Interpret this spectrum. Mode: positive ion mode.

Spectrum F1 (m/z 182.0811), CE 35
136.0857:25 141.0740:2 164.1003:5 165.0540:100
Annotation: Ion formula C9H12NO3+; adduct and structure open. Eluted at 646 s.

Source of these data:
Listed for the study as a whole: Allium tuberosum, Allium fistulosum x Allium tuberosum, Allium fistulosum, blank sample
Acquired on: LTQ-FT (Thermo Fisher Scientific)
Sample metadata: organism: Allium fistulosum x Allium tuberosum; cultivar: Nakamidori; tissue: leaf
Data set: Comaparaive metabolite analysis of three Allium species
